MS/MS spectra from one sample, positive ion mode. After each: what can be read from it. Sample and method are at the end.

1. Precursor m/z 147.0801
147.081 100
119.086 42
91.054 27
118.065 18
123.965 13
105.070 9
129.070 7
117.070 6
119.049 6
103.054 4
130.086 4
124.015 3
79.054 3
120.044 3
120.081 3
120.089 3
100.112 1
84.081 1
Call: Composition C10H11O+; not identified further. Confidence 1.00. It comes off at 3.6 min.
Peak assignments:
- 79.054 C6H7+ (loss of C4H4O)
- 91.054 C7H7+ (loss of C3H4O)
- 103.054 C8H7+ (loss of C2H4O)
- 105.070 C8H9+ (loss of C2H2O)
- 117.070 C9H9+ (loss of CH2O)
- 119.049 C8H7O+ (loss of C2H4)
- 119.086 C9H11+ (loss of CO)
- 129.070 C10H9+ (loss of H2O)
- 147.081 C10H11O+ precursor

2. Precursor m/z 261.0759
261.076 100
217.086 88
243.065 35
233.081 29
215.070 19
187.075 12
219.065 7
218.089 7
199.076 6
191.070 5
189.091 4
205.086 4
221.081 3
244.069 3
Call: Composition C14H13O5+; not identified further. Confidence 1.00. It comes off at 3.5 min.
Peak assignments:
- 187.075 C12H11O2+ (loss of C2H2O3)
- 189.091 C12H13O2+ (loss of C2O3)
- 191.070 C11H11O3+ (loss of C3H2O2)
- 199.076 C13H11O2+ (loss of CH2O3)
- 205.086 C12H13O3+ (loss of C2O2)
- 215.070 C13H11O3+ (loss of CH2O2)
- 217.086 C13H13O3+ (loss of CO2)
- 219.065 C12H11O4+ (loss of C2H2O)
- 233.081 C13H13O4+ (loss of CO)
- 243.065 C14H11O4+ (loss of H2O)
- 261.076 C14H13O5+ precursor

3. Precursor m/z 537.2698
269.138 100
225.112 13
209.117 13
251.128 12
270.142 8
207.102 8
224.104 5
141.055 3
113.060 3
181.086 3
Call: Composition C28H41O10+; not identified further. Confidence 0.99. It comes off at 3.6 min.
Peak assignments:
- 207.102 C12H15O3+
- 209.117 C12H17O3+
- 225.112 C12H17O4+
- 251.128 C14H19O4+
- 269.138 C14H21O5+

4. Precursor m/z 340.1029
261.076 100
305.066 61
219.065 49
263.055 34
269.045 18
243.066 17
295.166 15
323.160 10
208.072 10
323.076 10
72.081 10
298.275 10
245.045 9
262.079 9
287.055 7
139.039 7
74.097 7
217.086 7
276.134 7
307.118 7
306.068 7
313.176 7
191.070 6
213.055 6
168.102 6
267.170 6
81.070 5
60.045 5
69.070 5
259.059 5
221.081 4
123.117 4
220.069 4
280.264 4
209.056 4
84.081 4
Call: Composition C15H18NO8+; not identified further. Confidence 1.00. It comes off at 3.6 min.
Peak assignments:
- 69.070 C5H9+
- 81.070 C6H9+
- 123.117 C9H15+
- 139.039 C7H7O3+
- 168.102 C9H14NO2+ (loss of C6H4O6)
- 191.070 C11H11O3+ (loss of C4H7NO5)
- 213.055 C13H9O3+ (loss of C2H9NO5)
- 217.086 C13H13O3+ (loss of C2H5NO5)
- 219.065 C12H11O4+ (loss of C3H7NO4)
- 221.081 C12H13O4+ (loss of C3H5NO4)
- 243.066 C14H11O4+ (loss of CH7NO4)
- 245.045 C13H9O5+ (loss of C2H9NO3)
- 261.076 C14H13O5+ (loss of CH5NO3)
- 263.055 C13H11O6+ (loss of C2H7NO2)
- 269.045 C15H9O5+ (loss of H9NO3)
- 287.055 C15H11O6+ (loss of 2 H2O + NH3)
- 305.066 C15H13O7+ (loss of H2O + NH3)
- 323.076 C15H15O8+ (loss of NH3)

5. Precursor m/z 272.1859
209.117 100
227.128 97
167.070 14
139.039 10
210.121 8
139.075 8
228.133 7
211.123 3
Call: Ion C14H26NO4+, likely [M+NH4]+ of C14H22O4; structure open. Confidence 0.95. It comes off at 3.6 min.
Peak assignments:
- 139.039 C7H7O3+ (loss of C7H19NO)
- 139.075 C8H11O2+ (loss of C6H15NO2)
- 209.117 C12H17O3+ (loss of C2H9NO)
- 227.128 C12H19O4+ (loss of C2H7N)

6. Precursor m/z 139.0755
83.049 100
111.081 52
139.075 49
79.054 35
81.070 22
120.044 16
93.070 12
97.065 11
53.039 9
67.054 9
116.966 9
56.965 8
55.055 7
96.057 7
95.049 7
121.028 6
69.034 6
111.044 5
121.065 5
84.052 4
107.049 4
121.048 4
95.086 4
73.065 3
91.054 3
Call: Composition C8H11O2+; not identified further. Confidence 1.00. It comes off at 3.6 min.
Peak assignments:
- 53.039 C4H5+ (loss of C4H6O2)
- 55.055 C4H7+ (loss of C4H4O2)
- 67.054 C5H7+ (loss of C3H4O2)
- 69.034 C4H5O+ (loss of C4H6O)
- 79.054 C6H7+ (loss of C2H4O2)
- 81.070 C6H9+ (loss of C2H2O2)
- 83.049 C5H7O+ (loss of C3H4O)
- 93.070 C7H9+ (loss of CH2O2)
- 95.049 C6H7O+ (loss of C2H4O)
- 97.065 C6H9O+ (loss of C2H2O)
- 111.044 C6H7O2+ (loss of C2H4)
- 111.081 C7H11O+ (loss of CO)
- 121.065 C8H9O+ (loss of H2O)
- 139.075 C8H11O2+ precursor

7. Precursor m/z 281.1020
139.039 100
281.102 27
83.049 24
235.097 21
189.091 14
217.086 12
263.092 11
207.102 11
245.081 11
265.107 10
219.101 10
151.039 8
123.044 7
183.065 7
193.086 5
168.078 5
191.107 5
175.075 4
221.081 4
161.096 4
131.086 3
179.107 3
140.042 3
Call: Ion C14H17O6+, likely [M+H]+ of C14H16O6; structure open. Confidence 0.98. It comes off at 3.6 min.
Peak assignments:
- 83.049 C5H7O+ (loss of C9H10O5)
- 123.044 C7H7O2+ (loss of C7H10O4)
- 139.039 C7H7O3+ (loss of C7H10O3)
- 151.039 C8H7O3+ (loss of C6H10O3)
- 175.075 C11H11O2+ (loss of C3H6O4)
- 183.065 C9H11O4+ (loss of C5H6O2)
- 189.091 C12H13O2+ (loss of C2H4O4)
- 191.107 C12H15O2+ (loss of C2H2O4)
- 193.086 C11H13O3+ (loss of C3H4O3)
- 207.102 C12H15O3+ (loss of C2H2O3)
- 217.086 C13H13O3+ (loss of CH2O2 + H2O)
- 219.101 C13H15O3+ (loss of CH2O3)
- 221.081 C12H13O4+ (loss of C2H4O2)
- 235.097 C13H15O4+ (loss of CH2O2)
- 245.081 C14H13O4+ (loss of 2 H2O)
- 263.092 C14H15O5+ (loss of H2O)
- 281.102 C14H17O6+ precursor

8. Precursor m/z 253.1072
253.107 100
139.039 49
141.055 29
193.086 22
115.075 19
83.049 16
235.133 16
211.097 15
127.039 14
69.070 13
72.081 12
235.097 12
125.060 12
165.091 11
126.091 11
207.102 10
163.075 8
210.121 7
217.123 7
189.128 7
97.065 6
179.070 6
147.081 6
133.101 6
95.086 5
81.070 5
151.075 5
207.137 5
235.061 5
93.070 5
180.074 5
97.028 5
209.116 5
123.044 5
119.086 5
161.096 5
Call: Composition C13H17O5+; not identified further. Confidence 1.00. It comes off at 3.5 min.
Peak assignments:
- 69.070 C5H9+ (loss of C8H8O5)
- 81.070 C6H9+ (loss of C7H8O5)
- 83.049 C5H7O+ (loss of C8H10O4)
- 93.070 C7H9+ (loss of C6H8O5)
- 95.086 C7H11+ (loss of C6H6O5)
- 97.028 C5H5O2+ (loss of C8H12O3)
- 97.065 C6H9O+ (loss of C7H8O4)
- 115.075 C6H11O2+ (loss of C7H6O3)
- 119.086 C9H11+ (loss of C4H6O5)
- 123.044 C7H7O2+ (loss of C6H10O3)
- 125.060 C7H9O2+ (loss of C6H8O3)
- 127.039 C6H7O3+ (loss of C7H10O2)
- 133.101 C10H13+ (loss of C3H4O5)
- 139.039 C7H7O3+ (loss of C6H10O2)
- 141.055 C7H9O3+ (loss of C6H8O2)
- 147.081 C10H11O+ (loss of C3H6O4)
- 151.075 C9H11O2+ (loss of C4H6O3)
- 161.096 C11H13O+ (loss of C2H4O4)
- 163.075 C10H11O2+ (loss of C3H6O3)
- 165.091 C10H13O2+ (loss of C3H4O3)
- 179.070 C10H11O3+ (loss of C3H6O2)
- 193.086 C11H13O3+ (loss of C2H4O2)
- 207.102 C12H15O3+ (loss of CH2O2)
- 209.116 C12H17O3+ (loss of CO2)
- 211.097 C11H15O4+ (loss of C2H2O)
- 235.097 C13H15O4+ (loss of H2O)
- 253.107 C13H17O5+ precursor

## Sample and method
Source: Alternaria
Acquired on: Q Exactive
Sample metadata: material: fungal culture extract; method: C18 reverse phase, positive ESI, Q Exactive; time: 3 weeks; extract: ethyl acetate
Study: Chemical and Genetic Fungal Diversity
